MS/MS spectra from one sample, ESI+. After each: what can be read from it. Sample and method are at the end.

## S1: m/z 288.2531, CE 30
106.0861(100.0) (C4H12NO2+ (loss of C12H22O))
88.0757(41.3) (C4H10NO+)
227.2011(26.8) (C14H27O2+ (loss of C2H7NO))
288.2521(20.8) (C16H34NO3+ (precursor))
270.2794(16.4)
113.0589(11.3) (C6H9O2+ (loss of C10H25NO))
181.8654(10.8)
245.1751(10.6)
123.9747(9.4)
Lauryl diethanolamide, CCCCCCCCCCCC(=O)N(CCO)CCO or a close isomer (C16H33NO3, [M+H]+). Retention 222 s.
Structure candidates for C16H33NO3 [M+H]+, most likely first: Lauryl diethanolamide, CCCCCCCCCCCC(=O)N(CCO)CCO (15%); something else (85%)

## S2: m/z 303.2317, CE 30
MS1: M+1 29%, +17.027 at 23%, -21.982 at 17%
303.2314(100.0) (C20H31O2+ (precursor))
95.0852(18.1) (C7H11+)
145.1011(3.9) (C11H13+ (loss of C9H18O2))
109.1010(3.8) (C8H13+ (loss of C12H18O2))
119.0849(3.2) (C9H11+ (loss of C11H20O2))
107.0854(2.9) (C8H11+ (loss of C12H20O2))
Ion formula C20H31O2+; adduct and structure open. Retention 224 s.

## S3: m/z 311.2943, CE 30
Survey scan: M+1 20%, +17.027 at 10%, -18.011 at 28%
109.1008(100.0) (C8H13+)
95.0857(67.7) (C7H11+)
123.1168(67.4) (C9H15+ (loss of C11H24O2))
311.2940(64.8) (C20H39O2+ (precursor))
69.0697(60.5) (C5H9+)
123.0802(47.8) (C8H11O+ (loss of C12H28O))
83.0852(46.8) (C6H11+)
111.1168(43.8) (C8H15+)
185.9868(38.7)
149.1331(35.7) (C11H17+ (loss of C9H22O2))
120.1089(33.0)
Ion formula C20H39O2+; adduct and structure open. Retention 227 s.

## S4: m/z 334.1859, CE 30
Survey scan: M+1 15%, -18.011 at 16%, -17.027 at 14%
113.0598(100.0) (C6H9O2+)
97.0646(98.6) (C6H9O+)
101.0589(80.2) (C5H9O2+)
131.0698(59.6) (C6H11O3+)
317.2534(34.9)
Ion formula C15H28NO7+; adduct and structure open. Retention 225 s.

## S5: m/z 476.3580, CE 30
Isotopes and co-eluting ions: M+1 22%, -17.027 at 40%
381.2992(100.0) (C23H41O4+ (loss of C2H9NO3))
117.0543(46.9) (C5H9O3+)
339.2912(22.8) (C24H37N+•)
265.2524(10.6) (C18H33O+)
382.3056(8.5)
121.1006(5.8) (C9H13+)
109.1010(5.4) (C8H13+)
97.0647(4.1) (C6H9O+)
Ion formula C25H50NO7+; adduct and structure open. Retention 221 s.

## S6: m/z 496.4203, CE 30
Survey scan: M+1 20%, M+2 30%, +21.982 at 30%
133.0858(100.0)
89.0597(92.5)
283.1747(29.2) (C12H27O7+)
88.1120(21.7)
72.0807(16.9)
177.1117(16.9)
396.7607(13.4)
308.3031(12.5)
Ion formula C26H58NO7+; adduct and structure open. Retention 224 s.

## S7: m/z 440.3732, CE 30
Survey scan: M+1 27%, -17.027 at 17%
440.3743(100.0) (C26H50NO4+ (precursor))
85.0283(66.3) (C4H5O2+)
159.0656(65.0) (C7H11O4+)
381.3008(43.3)
265.2535(39.6)
109.1011(34.0) (C8H13+)
95.0852(31.6) (C7H11+)
60.0806(26.0) (C3H10N+)
135.1163(25.1) (C10H15+)
149.1323(24.1) (C11H17+)
97.1007(22.7) (C7H13+)
69.0699(21.2) (C5H9+)
81.0701(20.1) (C6H9+)
83.0857(19.7) (C6H11+)
356.0468(19.3)
184.0747(17.3)
88.1121(17.3) (C5H14N+)
111.1178(16.3)
Fragments are those of a acylcarnitine. Mass fits CAR 19:1, C26H49NO4, as [M+H]+. Retention 226 s.

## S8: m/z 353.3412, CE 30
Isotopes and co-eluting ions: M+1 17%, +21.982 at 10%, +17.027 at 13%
109.1013(100.0) (C8H13+)
123.1167(88.0) (C9H15+)
69.0698(83.1) (C5H9+)
95.0856(81.7) (C7H11+)
111.1166(67.5) (C8H15+)
83.0855(63.1) (C6H11+)
137.1324(54.8) (C10H17+)
97.1011(53.5) (C7H13+)
151.1480(52.5) (C11H19+)
121.1010(34.5) (C9H13+)
81.0696(33.0) (C6H9+)
125.1318(32.5) (C9H17+)
127.1115(29.0) (C8H15O+)
157.0850(27.9)
137.1115(26.2)
97.0646(25.6) (C6H9O+)
136.0772(25.0)
Likely formula C23H44O2 ([M+H]+, ion C23H45O2+). Retention 222 s.

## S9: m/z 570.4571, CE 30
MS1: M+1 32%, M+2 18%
133.0856(100.0) (C6H13O3+)
89.0594(95.4) (C4H9O2+)
177.1121(27.2) (C8H17O4+)
371.2263(19.3) (C16H35O9+ (loss of C13H29N))
88.1117(14.3)
75.9265(9.8)
119.0851(9.4) (C9H11+)
517.9420(8.9)
356.7899(8.5)
82.9861(7.9)
Likely formula C29H60O9 ([M+NH4]+, ion C29H64NO9+). Retention 222 s.
Structure candidates for C29H60O9 [M+NH4]+, most likely first: CCCCCCCCCCCC(C)OCCOCCOCCOCCOCCOCCOCCOCCO (26%); CCCCCCCCCCCCCOCCOCCOCCOCCOCCOCCOCCOCCO (14%); CCCCCCCCCCC(CC)OCCOCCOCCOCCOCCOCCOCCOCCO (in silico) (4%); CCCCCCC(CCCCCC)OCCOCCOCCOCCOCCOCCOCCOCCO (in silico) (3%); something else (53%)

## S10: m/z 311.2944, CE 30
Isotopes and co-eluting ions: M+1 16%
109.1013(100.0) (C8H13+)
123.1168(68.3) (C9H15+ (loss of C11H24O2))
95.0849(62.5) (C7H11+)
69.0699(55.4) (C5H9+)
151.1483(47.4) (C11H19+ (loss of C9H20O2))
83.0853(40.9) (C6H11+)
111.1169(39.9) (C8H15+)
84.9658(35.1)
123.0804(33.2) (C8H11O+ (loss of C12H28O))
145.0064(32.5)
165.8770(29.8)
82.0860(28.6)
Ion formula C20H39O2+; adduct and structure open. Retention 221 s.

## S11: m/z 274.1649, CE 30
211.1327(100.0) (C12H19O3+ (loss of CH5NO2))
239.1280(84.9) (C13H19O4+ (loss of H2O + NH3))
113.0596(64.9) (C6H9O2+ (loss of C7H15NO3))
70.0507(59.4)
221.1168(54.2) (C13H17O3+ (loss of 2 H2O + NH3))
Ion formula C13H24NO5+; adduct and structure open. Retention 226 s.

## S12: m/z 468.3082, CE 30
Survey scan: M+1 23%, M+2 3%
327.2892(100.0) (C20H39O3+ (loss of C2H8NO4P))
343.2223(14.2)
62.0600(12.1) (C2H8NO+)
89.0596(10.3) (C4H9O2+)
328.2934(9.7)
296.2954(8.6)
283.1743(8.5)
133.0860(7.2) (C6H13O3+)
155.0105(5.3) (C3H8O5P+)
88.1121(4.3) (C5H14N+)
407.2601(4.2)
Lipid: LPE 17:0 (C22H46NO7P, [M+H]+). Retention 226 s.

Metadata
Species: Caenorhabditis elegans
Mass spectrometer: Thermo Orbitrap ID-X Tribrid
Method: positive mode lipidomics, C18
Time: day 1 adult
Material: whole worms (day 1 adults)
Genotype: wild type
Medium: NGM plates with OP50, 51 mM NaCl
This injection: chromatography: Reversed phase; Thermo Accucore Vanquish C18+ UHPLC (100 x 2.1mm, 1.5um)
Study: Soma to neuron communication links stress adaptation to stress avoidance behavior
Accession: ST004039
